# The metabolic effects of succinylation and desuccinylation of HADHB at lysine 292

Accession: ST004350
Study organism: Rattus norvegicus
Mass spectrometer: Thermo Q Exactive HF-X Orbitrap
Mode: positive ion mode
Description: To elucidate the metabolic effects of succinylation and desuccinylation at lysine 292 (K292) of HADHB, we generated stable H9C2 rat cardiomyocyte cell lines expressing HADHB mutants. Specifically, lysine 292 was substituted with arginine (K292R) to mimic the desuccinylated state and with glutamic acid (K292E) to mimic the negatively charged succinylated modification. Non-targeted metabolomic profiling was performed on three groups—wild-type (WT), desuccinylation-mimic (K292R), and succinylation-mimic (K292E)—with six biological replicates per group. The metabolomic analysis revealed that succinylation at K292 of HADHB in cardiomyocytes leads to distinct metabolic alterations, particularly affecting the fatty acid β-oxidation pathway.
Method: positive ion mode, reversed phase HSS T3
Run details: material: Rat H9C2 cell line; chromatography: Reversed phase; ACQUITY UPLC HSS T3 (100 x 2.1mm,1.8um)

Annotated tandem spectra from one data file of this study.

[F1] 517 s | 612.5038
57.0339 : 9% C3H5O+
57.0705 : 72% C4H9+
59.0496 : 83% C3H7O+
69.0702 : 3%
71.0860 : 100% C5H11+
72.0894 : 3%
83.0859 : 3%
97.1021 : 4% C7H13+
113.1333 : 5% C8H17+
117.0914 : 15% C6H13O2+
Assignment: Likely formula C32H66O9 ([M+NH4]+, ion C32H70NO9+). Likely class: Organooxygen compounds.
Possible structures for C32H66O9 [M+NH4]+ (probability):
- CCCCCCCCOCC(C)OCC(C)OCC(C)OCC(C)OCC(C)OCC(C)OCC(C)OCC(C)O (in silico) 11%
- CCCCC(CC)COCC(C)OCC(C)OCC(C)OCC(C)OCC(C)OCC(C)OCC(C)OCC(C)O (in silico) 5%
- none of these 84%

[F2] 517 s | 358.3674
57.0706 : 10% C4H9+
69.0705 : 8% C5H9+
70.0658 : 9%
83.0860 : 8% C6H11+
87.0265 : 9%
88.0765 : 15%
106.0866 : 10%
254.2852 : 12% C17H36N+
340.3537 : 8%
358.3691 : 100% C22H48NO2+ (precursor)
Assignment: Composition C22H48NO2+; not identified further.

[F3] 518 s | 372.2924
69.0705 : 57% C5H9+
73.0475 : 76%
81.0705 : 52% C6H9+
83.0859 : 56% C6H11+
91.0580 : 100% C4H11S+
95.0859 : 47% C7H11+
268.2986 : 80%
286.0098 : 48%
312.2954 : 96%
372.2929 : 61% C21H42NO2S+ (precursor)
Assignment: Likely formula C21H41NO2S ([M+H]+, ion C21H42NO2S+).
Possible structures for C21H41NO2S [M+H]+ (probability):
- CCCCCCCCCCCCCCCCCC1NC(C(=O)O)CS1 (in silico) 18%
- none of these 82%

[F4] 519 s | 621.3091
57.0704 : 80% C4H9+
83.0493 : 18% C5H7O+
147.1167 : 40% C11H15+
215.1425 : 18%
223.0510 : 100% C4H17O6P2+
241.0639 : 18% C11H14O4P+
279.1154 : 37% C15H20O3P+
433.1519 : 24%
453.1241 : 23% C21H27O7P2+
509.1904 : 25%
Assignment: Likely formula C33H50O7P2 ([M+H]+, ion C33H51O7P2+). Likely class: Benzene and substituted derivatives.
Possible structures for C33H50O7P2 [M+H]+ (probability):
- CC(C)(C)c1ccc(OP2OCC3(CO2)COP(=O)(Oc2ccc(C(C)(C)C)cc2C(C)(C)C)OC3)c(C(C)(C)C)c1 30%
- none of these 70%

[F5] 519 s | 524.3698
57.0707 : 2%
60.0816 : 4% C3H10N+
71.0860 : 2%
86.0971 : 20% C5H12N+
104.1076 : 10% C5H14NO+
124.9994 : 10% C2H6O4P+
184.0731 : 100% C5H15NO4P+
185.0782 : 3%
336.3646 : 4% C23H46N+
Assignment: [M+H]+ of LPC 18:0, C26H54NO7P (rule-based lipid annotation).

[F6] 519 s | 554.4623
55.0548 : 2%
57.0339 : 8% C3H5O+
57.0705 : 70% C4H9+
59.0496 : 79% C3H7O+
69.0704 : 3%
71.0860 : 100% C5H11+
97.1019 : 3%
101.0970 : 3%
113.1331 : 5% C8H17+
117.0914 : 17% C6H13O2+
Assignment: Likely formula C29H60O8 ([M+NH4]+, ion C29H64NO8+). Likely class: Organooxygen compounds.
Possible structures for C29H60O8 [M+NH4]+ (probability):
- CCCCCCCCOCC(C)OCC(C)OCC(C)OCC(C)OCC(C)OCC(C)OCC(C)O (in silico) 14%
- CCCCC(CC)COCC(C)OCC(C)OCC(C)OCC(C)OCC(C)OCC(C)OCC(C)O (in silico) 6%
- none of these 80%

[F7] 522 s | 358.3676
57.0706 : 19% C4H9+
69.0705 : 28% C5H9+
81.0706 : 23% C6H9+
83.0860 : 27% C6H11+
87.0266 : 27%
95.0860 : 23% C7H11+
97.1012 : 19% C7H13+
254.2855 : 41% C17H36N+
312.2720 : 25%
358.3691 : 100% C22H48NO2+ (precursor)
Assignment: Composition C22H48NO2+; not identified further.

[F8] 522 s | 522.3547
57.0704 : 5% C4H9+
60.0814 : 7% C3H10N+
71.0857 : 6% C5H11+
86.0970 : 31% C5H12N+
104.1076 : 55% C5H14NO+
124.9991 : 11%
149.0239 : 6% C8H5O3+
184.0729 : 100% C9H12O4+•
264.2689 : 9% C18H34N+
265.2724 : 14%
Assignment: Lipid: LPC 18:1 (C26H52NO7P, [M+H]+).

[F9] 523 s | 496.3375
57.0706 : 11% C4H9+
60.0813 : 9% C3H10N+
71.0860 : 8% C5H11+
81.0704 : 5% C6H9+
86.0970 : 30% C5H12N+
104.1077 : 70% C5H14NO+
124.9993 : 13%
184.0732 : 100% C5H15NO4P+
426.2982 : 11% C20H45NO6P+ (loss of C4H6O)
496.3303 : 11%
Assignment: lysophosphatidylcholine; LPC 16:0; C24H50NO7P; [M+H]+.

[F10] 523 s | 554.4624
57.0341 : 5% C3H5O+
57.0705 : 71% C4H9+
59.0496 : 82% C3H7O+
69.0704 : 4% C5H9+
71.0860 : 100% C5H11+
83.0859 : 3%
97.1010 : 4% C7H13+
113.1322 : 5% C8H17+
117.0918 : 14% C6H13O2+
301.0329 : 3%
Assignment: Likely formula C29H60O8 ([M+NH4]+, ion C29H64NO8+). Likely class: Organooxygen compounds.
Possible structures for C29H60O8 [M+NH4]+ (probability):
- CCCCCCCCOCC(C)OCC(C)OCC(C)OCC(C)OCC(C)OCC(C)OCC(C)O (in silico) 14%
- CCCCC(CC)COCC(C)OCC(C)OCC(C)OCC(C)OCC(C)OCC(C)OCC(C)O (in silico) 6%
- none of these 80%

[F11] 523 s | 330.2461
55.0547 : 38% C4H7+
69.0704 : 65% C5H9+
76.0220 : 35% C2H6NS+
81.0704 : 48% C6H9+
83.0861 : 41% C6H11+
87.0264 : 49% C4H7S+
95.0859 : 55% C7H11+
226.2543 : 100% C15H32N+
284.2424 : 43% C17H34NS+ (loss of CH2O2)
330.2439 : 51% C18H36NO2S+ (precursor)
Assignment: Likely formula C18H35NO2S ([M+H]+, ion C18H36NO2S+). Likely class: Carboxylic acids and derivatives.
Possible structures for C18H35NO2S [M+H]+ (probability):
- CCCCCCCCCCCCCCC1NC(C(=O)O)CS1 (in silico) 21%
- none of these 79%

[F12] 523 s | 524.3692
57.0706 : 3%
60.0816 : 4%
71.0860 : 4%
86.0971 : 20% C5H12N+
104.1077 : 10% C5H14NO+
124.9993 : 10%
184.0731 : 100% C5H15NO4P+
185.0768 : 4%
326.2683 : 3%
524.3652 : 2%
Assignment: [M+H]+ of LPC 18:0, C26H54NO7P (rule-based lipid annotation).
